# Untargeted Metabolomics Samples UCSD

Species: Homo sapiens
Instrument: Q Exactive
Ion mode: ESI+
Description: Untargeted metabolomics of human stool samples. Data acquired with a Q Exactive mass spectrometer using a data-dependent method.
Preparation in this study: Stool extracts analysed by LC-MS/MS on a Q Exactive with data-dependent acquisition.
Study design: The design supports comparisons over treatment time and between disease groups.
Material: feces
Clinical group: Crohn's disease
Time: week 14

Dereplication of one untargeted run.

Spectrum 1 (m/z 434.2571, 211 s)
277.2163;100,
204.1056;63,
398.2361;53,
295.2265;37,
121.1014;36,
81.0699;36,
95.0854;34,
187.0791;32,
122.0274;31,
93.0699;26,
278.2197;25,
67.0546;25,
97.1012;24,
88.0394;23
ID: Likely formula C21H39NO6S ([M+H]+, ion C21H40NO6S+).
Peak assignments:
- 67.0546 = C5H7+
- 81.0699 = C6H9+
- 88.0394 = C3H6NO2+
- 93.0699 = C7H9+
- 95.0854 = C7H11+
- 97.1012 = C7H13+
- 121.1014 = C9H13+
- 122.0274 = C3H8NO2S+
- 187.0791 = C9H15O2S+
- 204.1056 = C9H18NO2S+
- 277.2163 = C18H29O2+
- 295.2265 = C18H31O3+
- 398.2361 = C21H36NO4S+ loss of 2 H2O

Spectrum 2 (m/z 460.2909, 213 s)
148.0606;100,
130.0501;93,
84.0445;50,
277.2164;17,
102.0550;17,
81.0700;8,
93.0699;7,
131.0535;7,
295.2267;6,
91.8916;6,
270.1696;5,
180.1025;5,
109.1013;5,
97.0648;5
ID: Likely formula C23H41NO8 ([M+H]+, ion C23H42NO8+). Class: Carboxylic acids and derivatives.
Peak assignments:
- 81.0700 = C6H9+
- 84.0445 = C4H6NO+
- 93.0699 = C7H9+
- 97.0648 = C6H9O+
- 102.0550 = C4H8NO2+
- 109.1013 = C8H13+
- 130.0501 = C5H8NO3+
- 148.0606 = C5H10NO4+
- 180.1025 = C10H14NO2+
- 270.1696 = C14H24NO4+
- 277.2164 = C18H29O2+
- 295.2267 = C18H31O3+

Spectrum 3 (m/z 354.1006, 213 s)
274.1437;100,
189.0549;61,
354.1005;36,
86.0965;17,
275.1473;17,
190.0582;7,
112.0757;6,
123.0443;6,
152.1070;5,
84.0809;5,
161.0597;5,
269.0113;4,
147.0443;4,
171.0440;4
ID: Likely formula C16H19NO6S ([M+H]+, ion C16H20NO6S+).
Candidates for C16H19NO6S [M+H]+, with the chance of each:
- O=C(C=CC=Cc1ccc(O)c(OS(=O)(=O)O)c1)N1CCCCC1 (in silico) (8%)
- O=C(C=CC=Cc1ccc(OS(=O)(=O)O)c(O)c1)N1CCCCC1 (in silico) (7%)
- something else (85%)
Peak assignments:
- 84.0809 = C5H10N+
- 86.0965 = C5H12N+
- 112.0757 = C6H10NO+
- 123.0443 = C7H7O2+
- 152.1070 = C9H14NO+
- 161.0597 = C10H9O2+
- 189.0549 = C11H9O3+
- 274.1437 = C16H20NO3+ loss of SO3
- 354.1005 = C16H20NO6S+ (precursor)

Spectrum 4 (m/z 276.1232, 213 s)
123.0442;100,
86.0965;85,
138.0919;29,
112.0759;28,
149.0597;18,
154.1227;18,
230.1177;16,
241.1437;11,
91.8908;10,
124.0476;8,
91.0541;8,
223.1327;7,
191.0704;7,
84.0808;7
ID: Composition C15H18NO4+; not identified further.
Peak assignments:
- 84.0808 = C5H10N+
- 86.0965 = C5H12N+
- 91.0541 = C7H7+
- 112.0759 = C6H10NO+
- 123.0442 = C7H7O2+
- 138.0919 = C8H12NO+
- 149.0597 = C9H9O2+
- 191.0704 = C11H11O3+ loss of C4H7NO
- 230.1177 = C14H16NO2+ loss of CH2O2

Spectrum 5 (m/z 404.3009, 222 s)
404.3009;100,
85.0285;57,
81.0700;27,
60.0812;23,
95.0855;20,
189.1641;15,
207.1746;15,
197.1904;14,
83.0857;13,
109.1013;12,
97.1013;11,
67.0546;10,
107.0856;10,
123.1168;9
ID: [M+H]+ of CAR 14:0;O2, C21H41NO6 (rule-based lipid annotation).
Peak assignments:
- 60.0812 = C3H10N+
- 67.0546 = C5H7+
- 81.0700 = C6H9+
- 83.0857 = C6H11+
- 85.0285 = C4H5O2+
- 95.0855 = C7H11+
- 97.1013 = C7H13+
- 107.0856 = C8H11+
- 109.1013 = C8H13+
- 123.1168 = C9H15+
- 189.1641 = C14H21+
- 197.1904 = C13H25O+
- 207.1746 = C14H23O+
- 404.3009 = C21H42NO6+ (precursor)
